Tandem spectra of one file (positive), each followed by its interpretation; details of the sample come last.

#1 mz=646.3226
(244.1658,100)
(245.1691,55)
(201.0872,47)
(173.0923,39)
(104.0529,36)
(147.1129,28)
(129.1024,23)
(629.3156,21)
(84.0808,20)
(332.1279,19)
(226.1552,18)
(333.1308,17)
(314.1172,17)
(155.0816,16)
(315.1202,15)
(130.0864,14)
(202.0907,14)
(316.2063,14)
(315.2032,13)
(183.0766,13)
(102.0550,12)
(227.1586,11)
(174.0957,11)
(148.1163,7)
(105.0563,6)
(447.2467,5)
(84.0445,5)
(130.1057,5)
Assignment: Likely formula C27H47N7O9S ([M+H]+, ion C27H48N7O9S+). Class: Polypeptides. Retention time: 174 s.
Chance of each structure for C27H47N7O9S [M+H]+: CSCCC(NC(=O)C(C)NC(=O)C(N)CCC(=O)O)C(=O)NC(C)C(=O)N1CCCC1C(=O)NC(CCCCN)C(=O)O (0.49) | other (0.51)
Peak formulas, by exact mass: 84.0445: C4H6NO+ | 84.0808: C5H10N+ | 102.0550: C4H8NO2+ | 104.0529: C4H10NS+ | 129.1024: C6H13N2O+ | 130.0864: C6H12NO2+ | 147.1129: C6H15N2O2+ | 155.0816: C7H11N2O2+ | 173.0923: C7H13N2O3+ | 183.0766: C8H11N2O3+ | 226.1552: C11H20N3O2+ | 244.1658: C11H22N3O3+ | 315.2032: C14H27N4O4+

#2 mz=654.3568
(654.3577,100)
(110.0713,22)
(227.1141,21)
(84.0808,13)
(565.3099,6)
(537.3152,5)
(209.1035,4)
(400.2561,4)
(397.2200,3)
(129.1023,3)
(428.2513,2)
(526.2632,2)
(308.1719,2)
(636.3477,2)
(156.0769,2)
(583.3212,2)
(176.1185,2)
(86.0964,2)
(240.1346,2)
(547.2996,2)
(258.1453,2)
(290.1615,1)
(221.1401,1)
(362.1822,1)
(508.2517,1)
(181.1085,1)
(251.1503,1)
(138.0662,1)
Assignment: Likely formula C28H47N9O9 ([M+H]+, ion C28H48N9O9+). Class: Polypeptides. Retention time: 176 s.
Peak formulas, by exact mass: 84.0808: C5H10N+ | 86.0964: C5H12N+ | 110.0713: C5H8N3+ | 129.1023: C6H13N2O+ | 138.0662: C6H8N3O+ | 156.0769: C6H10N3O2+ | 176.1185: C10H14N3+ | 181.1085: C8H13N4O+ | 209.1035: C9H13N4O2+ | 221.1401: C11H17N4O+ | 227.1141: C9H15N4O3+ | 240.1346: C11H18N3O3+ | 251.1503: C12H19N4O2+ | 290.1615: C14H20N5O2+ | 308.1719: C14H22N5O3+ | 362.1822: C17H24N5O4+ | 428.2513: C20H30N9O2+ | 508.2517: C22H34N7O7+ | 654.3577: C28H48N9O9+ precursor

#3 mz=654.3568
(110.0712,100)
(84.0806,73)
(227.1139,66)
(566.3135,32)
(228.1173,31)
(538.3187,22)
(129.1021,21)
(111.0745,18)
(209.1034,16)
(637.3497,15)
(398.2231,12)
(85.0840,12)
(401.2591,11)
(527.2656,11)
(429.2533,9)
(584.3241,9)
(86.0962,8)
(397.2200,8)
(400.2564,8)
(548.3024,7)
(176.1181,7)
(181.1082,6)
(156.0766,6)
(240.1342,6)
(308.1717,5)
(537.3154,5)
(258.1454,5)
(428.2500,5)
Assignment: Likely formula C28H47N9O9 ([M+H]+, ion C28H48N9O9+). Class: Polypeptides. Retention time: 176 s.
Peak formulas, by exact mass: 84.0806: C5H10N+ | 86.0962: C5H12N+ | 110.0712: C5H8N3+ | 129.1021: C6H13N2O+ | 156.0766: C6H10N3O2+ | 176.1181: C10H14N3+ | 181.1082: C8H13N4O+ | 209.1034: C9H13N4O2+ | 227.1139: C9H15N4O3+ | 240.1342: C11H18N3O3+ | 308.1717: C14H22N5O3+ | 400.2564: C19H30N9O+ | 538.3187: C21H44N7O9+ | 548.3024: C22H42N7O9+

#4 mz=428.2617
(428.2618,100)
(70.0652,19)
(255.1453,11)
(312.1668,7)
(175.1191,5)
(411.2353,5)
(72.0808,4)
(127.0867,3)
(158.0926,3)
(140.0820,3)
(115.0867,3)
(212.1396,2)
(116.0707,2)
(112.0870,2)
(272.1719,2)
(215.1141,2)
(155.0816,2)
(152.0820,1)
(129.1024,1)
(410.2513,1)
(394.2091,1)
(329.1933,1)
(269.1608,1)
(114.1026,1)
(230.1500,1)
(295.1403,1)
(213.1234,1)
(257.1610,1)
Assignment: Likely formula C18H33N7O5 ([M+H]+, ion C18H34N7O5+). Class: Polypeptides. Retention time: 177 s.
Peak formulas, by exact mass: 70.0652: C4H8N+ | 72.0808: C4H10N+ | 112.0870: C5H10N3+ | 115.0867: C5H11N2O+ | 116.0707: C5H10NO2+ | 127.0867: C6H11N2O+ | 129.1024: C6H13N2O+ | 140.0820: C6H10N3O+ | 152.0820: C7H10N3O+ | 155.0816: C7H11N2O2+ | 158.0926: C6H12N3O2+ | 175.1191: C6H15N4O2+ | 212.1396: C10H18N3O2+ | 215.1141: C8H15N4O3+ | 255.1453: C11H19N4O3+ | 269.1608: C12H21N4O3+ | 272.1719: C11H22N5O3+ | 312.1668: C13H22N5O4+ | 329.1933: C13H25N6O4+ (C5H9NO lost) | 410.2513: C18H32N7O4+ (H2O lost) | 411.2353: C18H31N6O5+ (NH3 lost) | 428.2618: C18H34N7O5+ precursor

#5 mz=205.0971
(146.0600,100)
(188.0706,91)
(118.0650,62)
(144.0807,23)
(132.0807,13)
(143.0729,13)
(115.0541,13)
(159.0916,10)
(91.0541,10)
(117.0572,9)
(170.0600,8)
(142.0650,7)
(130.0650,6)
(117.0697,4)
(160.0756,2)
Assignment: C11H12N2O2, seen as [M+H]+. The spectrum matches Tryptophan, NC(Cc1c[nH]c2ccccc12)C(=O)O (MSI level 2). No standard was run, so an isomer is possible. Belongs to Indoles and derivatives. Retention time: 178 s.
Peak formulas, by exact mass: 91.0541: C7H7+ | 115.0541: C9H7+ (C2H6N2O2 lost) | 117.0697: C9H9+ (C2H4N2O2 lost) | 118.0650: C8H8N+ (*c1c[nH]c2ccccc12) | 130.0650: C9H8N+ indolylmethyl (quinolinium) | 132.0807: C9H10N+ (*Cc1c[nH]c2ccccc12) | 142.0650: C10H8N+ (CH5NO2 lost) | 143.0729: C10H9N+• | 144.0807: C10H10N+ (CH3NO2 lost) | 146.0600: C9H8NO+ (C2H5NO lost) | 159.0916: C10H11N2+ tryptophan immonium | 160.0756: C10H10NO+ (CH3NO lost) | 170.0600: C11H8NO+ (H2O + NH3 lost) | 188.0706: C11H10NO2+ (NH3 lost)

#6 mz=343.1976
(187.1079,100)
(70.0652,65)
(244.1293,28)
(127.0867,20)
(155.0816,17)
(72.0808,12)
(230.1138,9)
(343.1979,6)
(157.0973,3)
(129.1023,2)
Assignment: Likely formula C15H26N4O5 ([M+H]+, ion C15H27N4O5+). Class: Polypeptides. Retention time: 178 s.
Chance of each structure for C15H26N4O5 [M+H]+: CC(NC(=O)C1CCCN1C(=O)CNC(=O)C(N)C(C)C)C(=O)O (in silico) (0.23) | other (0.77)
Peak formulas, by exact mass: 70.0652: C4H8N+ | 72.0808: C4H10N+ | 127.0867: C6H11N2O+ | 155.0816: C7H11N2O2+ | 187.1079: C8H15N2O3+ | 230.1138: C9H16N3O4+ | 244.1293: C10H18N3O4+ (C5H9NO lost) | 343.1979: C15H27N4O5+ precursor

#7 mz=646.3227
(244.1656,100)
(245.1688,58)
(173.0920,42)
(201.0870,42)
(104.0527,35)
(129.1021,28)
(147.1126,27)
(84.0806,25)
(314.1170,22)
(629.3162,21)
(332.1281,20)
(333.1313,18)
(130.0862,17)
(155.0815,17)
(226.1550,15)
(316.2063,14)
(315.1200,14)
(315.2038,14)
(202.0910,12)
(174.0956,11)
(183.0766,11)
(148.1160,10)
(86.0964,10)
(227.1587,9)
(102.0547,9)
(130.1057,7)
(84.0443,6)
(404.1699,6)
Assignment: Likely formula C27H47N7O9S ([M+H]+, ion C27H48N7O9S+). Class: Polypeptides. Retention time: 179 s.
Chance of each structure for C27H47N7O9S [M+H]+: CSCCC(NC(=O)C(C)NC(=O)C(N)CCC(=O)O)C(=O)NC(C)C(=O)N1CCCC1C(=O)NC(CCCCN)C(=O)O (0.49) | other (0.51)
Peak formulas, by exact mass: 84.0443: C4H6NO+ | 84.0806: C5H10N+ | 86.0964: C5H12N+ | 102.0547: C4H8NO2+ | 104.0527: C4H10NS+ | 129.1021: C6H13N2O+ | 130.0862: C6H12NO2+ | 147.1126: C6H15N2O2+ | 155.0815: C7H11N2O2+ | 173.0920: C7H13N2O3+ | 183.0766: C8H11N2O3+ | 201.0870: C8H13N2O4+ | 226.1550: C11H20N3O2+ | 244.1656: C11H22N3O3+ | 245.1688: C12H25N2OS+

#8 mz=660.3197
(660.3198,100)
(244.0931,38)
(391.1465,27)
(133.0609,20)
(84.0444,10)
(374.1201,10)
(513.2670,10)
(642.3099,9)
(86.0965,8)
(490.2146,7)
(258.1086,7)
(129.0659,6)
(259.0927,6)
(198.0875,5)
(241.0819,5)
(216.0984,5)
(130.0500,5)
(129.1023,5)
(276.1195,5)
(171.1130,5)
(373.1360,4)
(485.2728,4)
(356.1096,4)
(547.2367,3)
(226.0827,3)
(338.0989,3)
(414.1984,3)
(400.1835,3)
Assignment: Likely formula C27H45N7O12 ([M+H]+, ion C27H46N7O12+). Class: Polypeptides. Retention time: 180 s.
Peak formulas, by exact mass: 84.0444: C4H6NO+ | 86.0965: C5H12N+ | 129.0659: C5H9N2O2+ | 129.1023: C6H13N2O+ | 130.0500: C5H8NO3+ | 133.0609: C4H9N2O3+ | 171.1130: C8H15N2O2+ | 198.0875: C8H12N3O3+ | 241.0819: C10H13N2O5+ | 356.1096: C15H14N7O4+ | 391.1465: C14H23N4O9+ | 414.1984: C17H28N5O7+ | 490.2146: C19H32N5O10+ | 513.2670: C22H37N6O8+ | 642.3099: C27H44N7O11+ (H2O lost) | 660.3198: C27H46N7O12+ precursor

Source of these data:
Organism or sample type: Bifidobacterium longum
Instrument: Orbitrap Fusion Lumos
Preparation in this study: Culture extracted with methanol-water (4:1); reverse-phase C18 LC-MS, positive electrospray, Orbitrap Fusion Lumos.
Run details: treatment: cholic acid and deoxycholic acid without GR-7; time: 8 hours; method: C18 reverse phase, positive ESI, Orbitrap Fusion Lumos; extract: methanol-water (4:1); material: culture
Study: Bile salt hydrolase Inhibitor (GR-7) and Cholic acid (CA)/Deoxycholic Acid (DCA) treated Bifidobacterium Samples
